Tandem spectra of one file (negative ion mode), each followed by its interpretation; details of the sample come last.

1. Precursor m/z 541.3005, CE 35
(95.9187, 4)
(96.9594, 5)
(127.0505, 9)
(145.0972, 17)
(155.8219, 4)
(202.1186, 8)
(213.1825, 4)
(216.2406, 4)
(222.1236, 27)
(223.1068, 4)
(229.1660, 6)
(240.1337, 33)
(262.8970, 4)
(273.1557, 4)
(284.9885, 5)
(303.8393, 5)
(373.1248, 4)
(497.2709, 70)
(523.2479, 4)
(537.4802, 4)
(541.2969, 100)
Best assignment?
C24H41N6O8-; most likely C24H42N6O8 as [M-H]-. No structure assigned. Class: Polypeptides. tR 5.7 min.
Peak formulas, by exact mass: 541.2969 C24H41N6O8- (precursor) | 497.2709 C22H37N6O7- | 273.1557 C11H21N4O4- | 240.1337 C11H18N3O3- | 229.1660 C10H21N4O2- | 223.1068 C11H15N2O3- | 222.1236 C11H16N3O2- | 213.1825 C9H21N6- | 202.1186 C8H16N3O3- | 145.0972 C6H13N2O2- | 127.0505 C5H7N2O2-

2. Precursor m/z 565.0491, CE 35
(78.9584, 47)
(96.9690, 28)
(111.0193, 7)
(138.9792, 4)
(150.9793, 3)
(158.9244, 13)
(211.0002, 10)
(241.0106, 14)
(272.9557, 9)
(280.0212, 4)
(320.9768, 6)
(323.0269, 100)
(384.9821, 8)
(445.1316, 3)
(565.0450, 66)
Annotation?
Level 2: Uridine diphosphate glucose | C15H24N2O17P2 | [M-H]- | O=c1nc(O)ccn1C1OC(COP(=O)(O)OP(=O)(O)OC2OC(CO)C(O)C(O)C2O)C(O)C1O Stereochemistry is not determined. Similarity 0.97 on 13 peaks. tR 5.6 min.
Peak formulas, by exact mass: 565.0450 C15H23N2O17P2- (precursor) | 384.9821 C9H11N2O11P2- | 323.0269 C9H12N2O9P- | 320.9768 C6H11O11P2- | 280.0212 C8H11NO8P- | 241.0106 C6H10O8P- | 211.0002 C5H8O7P- | 150.9793 C3H4O5P- | 138.9792 C2H4O5P- | 111.0193 C4H3N2O2- | 96.9690 H2O4P- | 78.9584 O3P-

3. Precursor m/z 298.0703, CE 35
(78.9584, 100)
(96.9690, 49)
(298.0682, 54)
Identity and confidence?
C9H17NO8P-; most likely C9H18NO8P as [M-H]-. No structure assigned. tR 5.7 min.
Peak formulas, by exact mass: 298.0682 C9H17NO8P- (precursor) | 96.9690 H2O4P- | 78.9584 O3P-
Structure candidates for C9H18NO8P [M-H]-, most likely first: CC(C)CC(NC(=O)C(O)COP(=O)(O)O)C(=O)O (in silico) (8%) | CCC(C)C(NC(=O)C(O)COP(=O)(O)O)C(=O)O (in silico) (6%) | Phosphopantothenic acid, CC(C)(COP(=O)(O)O)C(O)C(=O)NCCC(=O)O (6%) | none of these (80%)

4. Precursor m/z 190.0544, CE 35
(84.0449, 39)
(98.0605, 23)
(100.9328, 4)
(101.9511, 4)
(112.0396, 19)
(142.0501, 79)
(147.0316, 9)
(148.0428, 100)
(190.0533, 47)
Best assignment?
Putatively N-acetyl-dl-methionine (C7H13NO3S, [M-H]-): CSCCC(N=C(C)O)C(=O)O. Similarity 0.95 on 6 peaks. tR 5.8 min.
Peak formulas, by exact mass: 190.0533 C7H12NO3S- (precursor) | 148.0428 C5H10NO2S- | 142.0501 C6H8NO3- | 112.0396 C5H6NO2- | 98.0605 C5H8NO- | 84.0449 C4H6NO-

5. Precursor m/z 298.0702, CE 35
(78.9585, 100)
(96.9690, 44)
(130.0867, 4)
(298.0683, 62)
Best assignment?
The ion is C9H17NO8P-. tR 5.8 min.
Peak formulas, by exact mass: 298.0683 C9H17NO8P- (precursor) | 96.9690 H2O4P- | 78.9585 O3P-

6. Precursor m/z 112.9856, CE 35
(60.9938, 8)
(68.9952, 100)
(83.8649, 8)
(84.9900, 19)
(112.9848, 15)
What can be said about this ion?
The ion is C2F3O2-. tR 5.8 min.
Peak formulas, by exact mass: 112.9848 C2F3O2- (precursor) | 84.9900 CF3O- | 68.9952 CF3-

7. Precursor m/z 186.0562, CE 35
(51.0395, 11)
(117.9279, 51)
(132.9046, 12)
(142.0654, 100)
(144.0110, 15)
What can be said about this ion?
C11H8NO2-; most likely C11H9NO2 as [M-H]-. No structure assigned. tR 5.7 min.
Peak formulas, by exact mass: 142.0654 C10H8N-
Structure candidates for C11H9NO2 [M-H]-, most likely first: 3-amino-2-naphthoic acid, Nc1cc2ccccc2cc1C(=O)O (28%) | Indoleacrylic acid, O=C(O)C=Cc1c[nH]c2ccccc12 (7%) | none of these (65%)

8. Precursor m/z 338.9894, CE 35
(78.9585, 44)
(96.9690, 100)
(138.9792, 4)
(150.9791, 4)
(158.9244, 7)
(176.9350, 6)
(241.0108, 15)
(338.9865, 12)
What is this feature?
C6H13O12P2-; most likely C6H14O12P2 as [M-H]-. No structure assigned. tR 5.7 min.
Peak formulas, by exact mass: 338.9865 C6H13O12P2- (precursor) | 241.0108 C6H10O8P- | 150.9791 C3H4O5P- | 96.9690 H2O4P- | 78.9585 O3P-
Structure candidates for C6H14O12P2 [M-H]-, most likely first: Fosfructose, O=P(O)(O)OCC1OC(O)(COP(=O)(O)O)C(O)C1O (30%) | 1,6-di-O-phosphono-fructose, O=C(COP(=O)(O)O)C(O)C(O)C(O)COP(=O)(O)O (14%) | Fructose 2,6-bisphosphate, O=P(O)(O)OCC1OC(CO)(OP(=O)(O)O)C(O)C1O (13%) | none of these (43%)

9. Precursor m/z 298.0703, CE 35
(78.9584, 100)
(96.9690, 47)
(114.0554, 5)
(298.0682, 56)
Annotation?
The ion is C9H17NO8P-. Class: Carboxylic acids and derivatives. tR 5.6 min.
Peak formulas, by exact mass: 298.0682 C9H17NO8P- (precursor) | 114.0554 C5H8NO2- | 96.9690 H2O4P- | 78.9584 O3P-

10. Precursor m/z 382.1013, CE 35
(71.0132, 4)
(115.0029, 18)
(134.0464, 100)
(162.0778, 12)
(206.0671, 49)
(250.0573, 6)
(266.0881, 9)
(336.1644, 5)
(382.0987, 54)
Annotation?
Putatively S-N6-succinyladenosine (C14H17N5O8, [M-H]-): O=C(O)CC(Nc1ncnc2c1ncn2C1OC(CO)C(O)C1O)C(=O)O. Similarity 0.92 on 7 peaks. tR 5.7 min.
Peak formulas, by exact mass: 382.0987 C14H16N5O8- (precursor) | 266.0881 C10H12N5O4- | 250.0573 C9H8N5O4- | 206.0671 C8H8N5O2- | 162.0778 C7H8N5- | 134.0464 C5H4N5- deprotonated adenine | 115.0029 C4H3O4- | 71.0132 C3H3O2-

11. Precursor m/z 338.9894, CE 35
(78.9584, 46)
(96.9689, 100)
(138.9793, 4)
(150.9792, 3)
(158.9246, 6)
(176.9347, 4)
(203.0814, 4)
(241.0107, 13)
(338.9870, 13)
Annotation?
C6H13O12P2-; most likely C6H14O12P2 as [M-H]-. No structure assigned. Class: Organooxygen compounds. tR 5.6 min.
Peak formulas, by exact mass: 338.9870 C6H13O12P2- (precursor) | 241.0107 C6H10O8P- | 96.9689 H2O4P- | 78.9584 O3P-
Structure candidates for C6H14O12P2 [M-H]-, most likely first: Fosfructose, O=P(O)(O)OCC1OC(O)(COP(=O)(O)O)C(O)C1O (30%) | 1,6-di-O-phosphono-fructose, O=C(COP(=O)(O)O)C(O)C(O)C(O)COP(=O)(O)O (14%) | Fructose 2,6-bisphosphate, O=P(O)(O)OCC1OC(CO)(OP(=O)(O)O)C(O)C1O (13%) | none of these (43%)

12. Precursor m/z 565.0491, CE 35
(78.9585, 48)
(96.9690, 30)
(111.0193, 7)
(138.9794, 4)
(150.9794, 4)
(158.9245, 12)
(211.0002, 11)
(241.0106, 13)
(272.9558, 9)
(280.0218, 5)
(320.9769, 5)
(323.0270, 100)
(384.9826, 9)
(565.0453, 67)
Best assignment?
Level 2: Uridine diphosphate glucose | C15H24N2O17P2 | [M-H]- | C(OP(=O)(O)OP(=O)(O)OC1OC(CO)C(O)C(O)C1O)C1OC(n2ccc(O)nc2=O)C(O)C1O A positional isomer or stereoisomer could give the same spectrum. tR 5.7 min.
Peak formulas, by exact mass: 565.0453 C15H23N2O17P2- (precursor) | 384.9826 C9H11N2O11P2- | 320.9769 C6H11O11P2- | 280.0218 C8H11NO8P- | 241.0106 C6H10O8P- | 211.0002 C5H8O7P- | 150.9794 C3H4O5P- | 138.9794 C2H4O5P- | 111.0193 C4H3N2O2- | 96.9690 H2O4P- | 78.9585 O3P-

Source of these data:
Source: Homo sapiens
Acquired on: Thermo Fusion Tribrid Orbitrap
Preparation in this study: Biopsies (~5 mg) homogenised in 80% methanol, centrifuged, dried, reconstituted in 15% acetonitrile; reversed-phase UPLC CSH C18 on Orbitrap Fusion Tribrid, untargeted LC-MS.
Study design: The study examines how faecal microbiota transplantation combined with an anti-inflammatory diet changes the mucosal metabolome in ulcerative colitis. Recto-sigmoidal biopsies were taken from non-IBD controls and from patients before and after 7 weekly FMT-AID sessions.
This injection: clinical group: ulcerative colitis; material: colon biopsy; treatment: before FMT-AID; sample source: Biopsy
Dataset: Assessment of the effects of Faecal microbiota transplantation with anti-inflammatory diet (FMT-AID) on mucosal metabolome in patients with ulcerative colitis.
